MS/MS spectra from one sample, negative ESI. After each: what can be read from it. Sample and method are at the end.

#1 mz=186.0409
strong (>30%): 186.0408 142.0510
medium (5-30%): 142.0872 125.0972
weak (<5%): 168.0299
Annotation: C7H8NO5-; most likely C7H9NO5 as [M-H]-. No structure assigned. Class: Carboxylic acids and derivatives. CE 27.5.
Peak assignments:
  142.0510: C6H8NO3- (loss of CO2)
  186.0408: C7H8NO5- (precursor)
Ranked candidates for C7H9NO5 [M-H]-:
  6-oxopiperidine-2,4-dicarboxylic acid, O=C1CC(C(=O)O)CC(C(=O)O)N1, p=0.18
  6-oxopiperidine-2,3-dicarboxylic acid, O=C1CCC(C(=O)O)C(C(=O)O)N1, p=0.07
  O=C(O)C(=O)C1CNC(C(=O)O)C1 (in silico), p=0.04
  not listed, p=0.71

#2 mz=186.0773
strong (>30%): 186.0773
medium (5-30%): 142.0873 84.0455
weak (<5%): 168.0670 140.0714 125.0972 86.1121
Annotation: Composition C8H12NO4-; not identified further. CE 27.5.
Peak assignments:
  84.0455: C4H6NO-
  140.0714: C7H10NO2- (loss of CH2O2)
  142.0873: C7H12NO2- (loss of CO2)
  168.0670: C8H10NO3- (loss of H2O)
  186.0773: C8H12NO4- (precursor)

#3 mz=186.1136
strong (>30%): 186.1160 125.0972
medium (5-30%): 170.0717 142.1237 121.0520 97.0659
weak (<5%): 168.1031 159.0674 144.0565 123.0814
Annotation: Unknown. CE 27.5.

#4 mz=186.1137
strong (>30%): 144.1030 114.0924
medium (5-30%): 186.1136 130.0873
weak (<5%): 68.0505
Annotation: C9H16NO3-; most likely C9H17NO3 as [M-H]-. No structure assigned. Class: Carboxylic acids and derivatives. CE 27.5.
Peak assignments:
  114.0924: C6H12NO- (loss of C3H4O2)
  130.0873: C6H12NO2- (loss of C3H4O)
  144.1030: C7H14NO2- (loss of C2H2O)
  186.1136: C9H16NO3- (precursor)
Ranked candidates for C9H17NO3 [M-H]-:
  3-[acetyl(butyl)amino]propanoic acid, CCCCN(CCC(=O)O)C(C)=O, p=0.49
  not listed, p=0.51

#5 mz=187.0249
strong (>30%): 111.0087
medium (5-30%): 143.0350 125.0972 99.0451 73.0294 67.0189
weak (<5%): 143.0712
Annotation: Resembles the [M-H-H2O]- spectrum of Citric acid (O=C(O)CC(O)(CC(=O)O)C(=O)O, m/z 173.0092); the precursor differs by +CH2. That gives C7H7O6-. Probably one more CH2 (methylated form or homolog); the site is not known. The scaffold is a hypothesis. CE 27.5.
Peak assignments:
  67.0189: C4H3O-
  99.0451: C5H7O2- (loss of C2O4)
  111.0087: C5H3O3- (loss of C2H4O3)
  143.0350: C6H7O4- (loss of CO2)

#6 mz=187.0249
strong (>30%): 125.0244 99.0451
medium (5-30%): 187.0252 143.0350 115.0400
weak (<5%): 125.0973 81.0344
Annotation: C7H7O6-; most likely C7H8O6 as [M-H]-. No structure assigned. CE 27.5.
Peak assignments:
  99.0451: C5H7O2- (loss of C2O4)
  115.0400: C5H7O3- (loss of C2O3)
  125.0244: C6H5O3- (loss of CH2O3)
  143.0350: C6H7O4- (loss of CO2)
  187.0252: C7H7O6- (precursor)

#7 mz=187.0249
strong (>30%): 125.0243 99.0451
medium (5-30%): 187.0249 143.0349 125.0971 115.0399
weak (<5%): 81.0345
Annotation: C7H7O6-; most likely C7H8O6 as [M-H]-. No structure assigned. CE 27.5.
Peak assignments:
  81.0345: C5H5O-
  99.0451: C5H7O2- (loss of C2O4)
  115.0399: C5H7O3- (loss of C2O3)
  125.0243: C6H5O3- (loss of CH2O3)
  143.0349: C6H7O4- (loss of CO2)
  187.0249: C7H7O6- (precursor)

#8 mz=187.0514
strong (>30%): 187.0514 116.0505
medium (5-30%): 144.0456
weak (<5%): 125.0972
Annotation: C10H7N2O2-; most likely C10H8N2O2 as [M-H]-. No structure assigned. CE 27.5.
Peak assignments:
  116.0505: C8H6N- (loss of C2HNO2)
  144.0456: C9H6NO- (loss of HNCO)
  187.0514: C10H7N2O2- (precursor)
Ranked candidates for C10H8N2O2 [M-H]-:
  5-benzylideneimidazolidine-2,4-dione, O=C1NC(=O)C(=Cc2ccccc2)N1, p=0.07
  Indole-3-glyoxylamide, NC(=O)C(=O)c1c[nH]c2ccccc12, p=0.04
  not listed, p=0.89

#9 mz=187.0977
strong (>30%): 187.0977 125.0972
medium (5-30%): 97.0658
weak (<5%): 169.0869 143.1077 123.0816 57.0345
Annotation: Level 2: Azelaic acid | C9H16O4 | [M-H]- | O=C(O)CCCCCCCC(=O)O. (Lipids and lipid-like molecules / Fatty Acyls). CE 27.5.
Peak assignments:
  57.0345: C3H5O-
  97.0658: C6H9O- (loss of C3H6O3)
  123.0816: C8H11O- (loss of CH2O2 + H2O)
  125.0972: C8H13O- (loss of CH2O3)
  143.1077: C8H15O2- (loss of CO2)
  169.0869: C9H13O3- (loss of H2O)
  187.0977: C9H15O4- (precursor)

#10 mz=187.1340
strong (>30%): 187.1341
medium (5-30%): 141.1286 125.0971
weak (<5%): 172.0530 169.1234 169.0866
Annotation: Composition C10H19O3-; not identified further. CE 27.5.
Peak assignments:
  125.0971: C8H13O- (loss of C2H6O2)
  141.1286: C9H17O- (loss of CH2O2)
  169.1234: C10H17O2- (loss of H2O)
  187.1341: C10H19O3- (precursor)

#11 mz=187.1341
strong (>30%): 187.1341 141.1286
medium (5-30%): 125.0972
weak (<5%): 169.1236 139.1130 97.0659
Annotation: Composition C10H19O3-; not identified further. Class: Fatty Acyls. CE 27.5.
Peak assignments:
  125.0972: C8H13O- (loss of C2H6O2)
  141.1286: C9H17O- (loss of CH2O2)
  187.1341: C10H19O3- (precursor)

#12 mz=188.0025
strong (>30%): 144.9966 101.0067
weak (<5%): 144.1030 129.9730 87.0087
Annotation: C6H6NO4S-; most likely C6H7NO4S as [M-H]-. No structure assigned. CE 27.5.
Peak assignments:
  101.0067: C4H5OS- (loss of C2HNO3)
  144.9966: C5H5O3S- (loss of HNCO)
Ranked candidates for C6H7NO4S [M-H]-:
  2-(2,4-dioxo-1,3-thiazolidin-5-yl)propanoic acid, CC(C(=O)O)C1SC(=O)NC1=O, p=0.26
  methyl 2-(2,4-dioxo-1,3-thiazolidin-5-yl)acetate, COC(=O)CC1SC(=O)NC1=O, p=0.08
  3-(2,4-dioxo-1,3-thiazolidin-5-yl)propanoic acid, O=C(O)CCC1SC(=O)NC1=O, p=0.08
  not listed, p=0.58

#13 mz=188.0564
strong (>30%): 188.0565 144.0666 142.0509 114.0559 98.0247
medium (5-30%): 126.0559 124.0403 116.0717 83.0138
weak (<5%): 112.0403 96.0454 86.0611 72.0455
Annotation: Composition C7H10NO5-; not identified further. CE 27.5.
Peak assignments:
  83.0138: C4H3O2-
  86.0611: C4H8NO-
  96.0454: C5H6NO- (loss of C2H4O4)
  98.0247: C4H4NO2- (loss of C3H6O3)
  112.0403: C5H6NO2- (loss of C2H4O3)
  114.0559: C5H8NO2- (loss of C2H2O3)
  116.0717: C5H10NO2- (loss of C2O3)
  124.0403: C6H6NO2- (loss of CH2O2 + H2O)
  126.0559: C6H8NO2- (loss of CH2O3)
  142.0509: C6H8NO3- (loss of CH2O2)
  144.0666: C6H10NO3- (loss of CO2)
  188.0565: C7H10NO5- (precursor)

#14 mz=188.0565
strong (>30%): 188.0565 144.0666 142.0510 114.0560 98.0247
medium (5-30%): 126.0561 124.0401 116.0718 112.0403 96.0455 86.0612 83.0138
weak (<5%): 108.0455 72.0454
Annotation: Composition C7H10NO5-; not identified further. CE 27.5.
Peak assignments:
  83.0138: C4H3O2-
  86.0612: C4H8NO-
  96.0455: C5H6NO- (loss of C2H4O4)
  98.0247: C4H4NO2- (loss of C3H6O3)
  112.0403: C5H6NO2- (loss of C2H4O3)
  114.0560: C5H8NO2- (loss of C2H2O3)
  116.0718: C5H10NO2- (loss of C2O3)
  124.0401: C6H6NO2- (loss of CH2O2 + H2O)
  126.0561: C6H8NO2- (loss of CH2O3)
  142.0510: C6H8NO3- (loss of CH2O2)
  144.0666: C6H10NO3- (loss of CO2)
  188.0565: C7H10NO5- (precursor)

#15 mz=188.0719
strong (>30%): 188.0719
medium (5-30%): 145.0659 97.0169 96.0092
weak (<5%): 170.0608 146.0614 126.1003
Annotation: Composition C11H10NO2-; not identified further. CE 27.5.
Peak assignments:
  96.0092: C4H2NO2- (loss of C7H8)
  97.0169: C4H3NO2-•
  145.0659: C10H9O- (loss of HNCO)
  188.0719: C11H10NO2- (precursor)

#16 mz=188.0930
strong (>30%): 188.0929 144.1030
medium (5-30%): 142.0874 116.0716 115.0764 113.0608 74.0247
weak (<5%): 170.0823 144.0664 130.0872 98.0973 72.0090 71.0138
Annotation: Composition C8H14NO4-; not identified further. Class: Carboxylic acids and derivatives. CE 27.5.
Peak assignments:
  74.0247: C2H4NO2-
  113.0608: C6H9O2- (loss of C2H5NO2)
  115.0764: C6H11O2- (loss of C2H3NO2)
  116.0716: C5H10NO2- (loss of C3H4O2)
  142.0874: C7H12NO2- (loss of CH2O2)
  144.1030: C7H14NO2- (loss of CO2)
  188.0929: C8H14NO4- (precursor)

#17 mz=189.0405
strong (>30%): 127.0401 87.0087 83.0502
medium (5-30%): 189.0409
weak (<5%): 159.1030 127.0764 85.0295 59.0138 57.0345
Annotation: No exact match. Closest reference: Citramalic acid, CC(O)(CC(=O)O)C(=O)O ([M-H]- 147.0299), shifted by +42.0106 (+C2H2O). So [M-H]- of C7H10O6. The formula is firmer than the structure. CE 27.5.
Peak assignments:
  57.0345: C3H5O-
  59.0138: C2H3O2-
  83.0502: C5H7O-
  85.0295: C4H5O2-
  87.0087: C3H3O3-
  127.0401: C6H7O3- (loss of CH2O3)
  189.0409: C7H9O6- (precursor)

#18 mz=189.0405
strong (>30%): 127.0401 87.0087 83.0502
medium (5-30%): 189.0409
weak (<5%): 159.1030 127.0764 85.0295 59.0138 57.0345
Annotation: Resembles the [M-H]- spectrum of Citramalic acid (CC(O)(CC(=O)O)C(=O)O, m/z 147.0299); the precursor differs by +C2H2O. Ion C7H9O6-, neutral C7H10O6. The link is tentative. CE 27.5.
Peak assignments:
  57.0345: C3H5O-
  59.0138: C2H3O2-
  83.0502: C5H7O-
  85.0295: C4H5O2-
  87.0087: C3H3O3-
  127.0401: C6H7O3- (loss of CH2O3)
  189.0409: C7H9O6- (precursor)

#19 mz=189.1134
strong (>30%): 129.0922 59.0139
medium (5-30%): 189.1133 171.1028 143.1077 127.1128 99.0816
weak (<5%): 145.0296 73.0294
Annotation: Level 3: related to the [M-H]- ion of Mevalonate, CC(O)(CCO)CC(=O)O, with +C3H6 (+42.0470 Da). So [M-H]- of C9H18O4. The formula is firmer than the structure. CE 27.5.
Peak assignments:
  59.0139: C2H3O2-
  99.0816: C6H11O- (loss of C3H6O3)
  127.1128: C8H15O- (loss of CH2O3)
  129.0922: C7H13O2- (loss of C2H4O2)
  143.1077: C8H15O2- (loss of CH2O2)
  171.1028: C9H15O3- (loss of H2O)
  189.1133: C9H17O4- (precursor)

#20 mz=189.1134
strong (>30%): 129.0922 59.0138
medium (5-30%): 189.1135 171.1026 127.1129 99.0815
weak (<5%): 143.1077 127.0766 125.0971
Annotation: Composition C9H17O4-; not identified further. CE 27.5.
Peak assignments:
  59.0138: C2H3O2-
  99.0815: C6H11O- (loss of C3H6O3)
  127.1129: C8H15O- (loss of CH2O3)
  129.0922: C7H13O2- (loss of C2H4O2)
  171.1026: C9H15O3- (loss of H2O)
  189.1135: C9H17O4- (precursor)

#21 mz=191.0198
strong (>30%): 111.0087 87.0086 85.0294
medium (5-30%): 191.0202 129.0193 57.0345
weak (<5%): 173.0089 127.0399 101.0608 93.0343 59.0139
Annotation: Citric acid, C6H8O7, [M-H]-, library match (level 2). SMILES O=C(O)CC(O)(CC(=O)O)C(=O)O. Belongs to Carboxylic acids and derivatives. CE 27.5.
Peak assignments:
  57.0345: C3H5O-
  85.0294: C4H5O2-
  87.0086: C3H3O3-
  111.0087: C5H3O3- (loss of CH4O4)
  129.0193: C5H5O4- (loss of CH2O3)
  173.0089: C6H5O6- (loss of H2O)
  191.0202: C6H7O7- (precursor)

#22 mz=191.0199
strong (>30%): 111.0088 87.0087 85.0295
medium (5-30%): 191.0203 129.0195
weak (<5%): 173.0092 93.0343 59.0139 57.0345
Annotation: Putatively Citric acid (C6H8O7, [M-H]-): O=C(O)CC(O)(CC(=O)O)C(=O)O. Class: Organic acids and derivatives / Carboxylic acids and derivatives. CE 27.5.
Peak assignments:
  57.0345: C3H5O-
  85.0295: C4H5O2-
  87.0087: C3H3O3-
  111.0088: C5H3O3- (loss of CH4O4)
  129.0195: C5H5O4- (loss of CH2O3)
  173.0092: C6H5O6- (loss of H2O)
  191.0203: C6H7O7- (precursor)

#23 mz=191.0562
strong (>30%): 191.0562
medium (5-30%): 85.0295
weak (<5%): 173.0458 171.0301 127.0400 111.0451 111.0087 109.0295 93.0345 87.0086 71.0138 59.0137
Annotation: [M-H]- of Quinic acid (C7H12O6); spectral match. C1(O)C(O)CC(O)(C(=O)O)CC1O. Class: Organic oxygen compounds / Organooxygen compounds. CE 27.5.
Peak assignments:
  59.0137: C2H3O2- acetate or sugar cross-ring ion
  71.0138: C3H3O2-
  85.0295: C4H5O2-
  87.0086: C3H3O3-
  93.0345: C6H5O- (loss of CH6O5)
  109.0295: C6H5O2- (loss of CH6O4)
  111.0451: C6H7O2- (loss of CH4O4)
  127.0400: C6H7O3- (loss of CH2O2 + H2O)
  173.0458: C7H9O5- (loss of H2O)
  191.0562: C7H11O6- (precursor)

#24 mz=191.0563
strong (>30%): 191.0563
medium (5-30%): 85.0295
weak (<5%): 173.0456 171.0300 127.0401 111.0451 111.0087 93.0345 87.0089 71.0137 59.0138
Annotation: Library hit: Quinic acid; C7H12O6; [M-H]-; OC(=O)C1(O)CC(O)C(O)C(O)C1. (Organic oxygen compounds > Organooxygen compounds). CE 27.5.
Peak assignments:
  59.0138: C2H3O2- acetate or sugar cross-ring ion
  71.0137: C3H3O2-
  85.0295: C4H5O2-
  87.0089: C3H3O3-
  93.0345: C6H5O- (loss of CH6O5)
  111.0451: C6H7O2- (loss of CH4O4)
  127.0401: C6H7O3- (loss of CH2O2 + H2O)
  173.0456: C7H9O5- (loss of H2O)
  191.0563: C7H11O6- (precursor)

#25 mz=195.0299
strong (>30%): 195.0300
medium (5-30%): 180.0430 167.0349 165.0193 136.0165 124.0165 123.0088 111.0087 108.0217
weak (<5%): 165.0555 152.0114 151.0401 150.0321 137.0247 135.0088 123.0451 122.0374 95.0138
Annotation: Composition C9H7O5-; not identified further. Class: Benzene and substituted derivatives. CE 27.5.
Peak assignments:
  95.0138: C5H3O2-
  108.0217: C6H4O2-•
  111.0087: C5H3O3- (loss of C4H4O2)
  122.0374: C7H6O2-•
  123.0451: C7H7O2- (loss of C2O3)
  124.0165: C6H4O3-•
  136.0165: C7H4O3-•
  137.0247: C7H5O3- (loss of C2H2O2)
  150.0321: C8H6O3-•
  151.0401: C8H7O3- (loss of CO2)
  152.0114: C7H4O4-•
  165.0193: C8H5O4- (loss of CH2O)
  167.0349: C8H7O4- (loss of CO)
  195.0300: C9H7O5- (precursor)

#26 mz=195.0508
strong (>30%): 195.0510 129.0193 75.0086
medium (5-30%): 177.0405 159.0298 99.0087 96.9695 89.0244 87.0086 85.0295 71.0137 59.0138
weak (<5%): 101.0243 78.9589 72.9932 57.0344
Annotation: Formula C6H12O7, ion [M-H]-. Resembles Gluconic acid (O=C(O)C(O)C(O)C(O)C(O)CO) but not peak for peak; possibly an isomer. Belongs to Organooxygen compounds. CE 27.5.
Peak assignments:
  57.0344: C3H5O-
  59.0138: C2H3O2-
  71.0137: C3H3O2-
  72.9932: C2HO3-
  75.0086: C2H3O3-
  85.0295: C4H5O2-
  87.0086: C3H3O3-
  89.0244: C3H5O3-
  99.0087: C4H3O3- (loss of C2H8O4)
  129.0193: C5H5O4- (loss of CH6O3)
  159.0298: C6H7O5- (loss of 2 H2O)
  177.0405: C6H9O6- (loss of H2O)
  195.0510: C6H11O7- (precursor)

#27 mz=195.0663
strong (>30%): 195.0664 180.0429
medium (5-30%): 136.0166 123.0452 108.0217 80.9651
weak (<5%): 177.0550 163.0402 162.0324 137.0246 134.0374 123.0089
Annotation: C10H11O4-; most likely C10H12O4 as [M-H]-. No structure assigned. CE 27.5.
Peak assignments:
  108.0217: C6H4O2-•
  123.0452: C7H7O2- (loss of C3H4O2)
  180.0429: C9H8O4-•
  195.0664: C10H11O4- (precursor)
Ranked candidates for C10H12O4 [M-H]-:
  2,4'-dihydroxy-3'-methoxypropiophenone, COc1cc(C(=O)C(C)O)ccc1O, p=0.34
  beta-Hydroxypropiovanillone, COc1cc(C(=O)CCO)ccc1O, p=0.03
  not listed, p=0.63

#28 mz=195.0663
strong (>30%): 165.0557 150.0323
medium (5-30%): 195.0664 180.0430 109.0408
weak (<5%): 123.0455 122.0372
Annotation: C10H11O4-; most likely C10H12O4 as [M-H]-. No structure assigned. CE 27.5.
Peak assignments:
  150.0323: C8H6O3-•
  165.0557: C9H9O3- (loss of CH2O)
  180.0430: C9H8O4-•
  195.0664: C10H11O4- (precursor)
Ranked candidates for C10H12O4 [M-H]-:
  beta-Hydroxypropiovanillone, COc1cc(C(=O)CCO)ccc1O, p=0.34
  not listed, p=0.66

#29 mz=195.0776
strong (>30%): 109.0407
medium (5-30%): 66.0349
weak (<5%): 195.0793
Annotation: C9H11N2O3-; most likely C9H12N2O3 as [M-H]-. No structure assigned. CE 27.5.
Peak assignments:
  66.0349: C4H4N-
  109.0407: C5H5N2O- (loss of C4H6O2)
  195.0793: C9H11N2O3- (precursor)
Ranked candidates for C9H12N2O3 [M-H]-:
  2-methyl-4-(morpholin-4-ylmethylidene)-1,3-oxazol-5-one, CC1=NC(=CN2CCOCC2)C(=O)O1, p=0.11
  not listed, p=0.89

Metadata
Organism listed for the study: Coptis chinensis
MS platform: Q Exactive
Dataset: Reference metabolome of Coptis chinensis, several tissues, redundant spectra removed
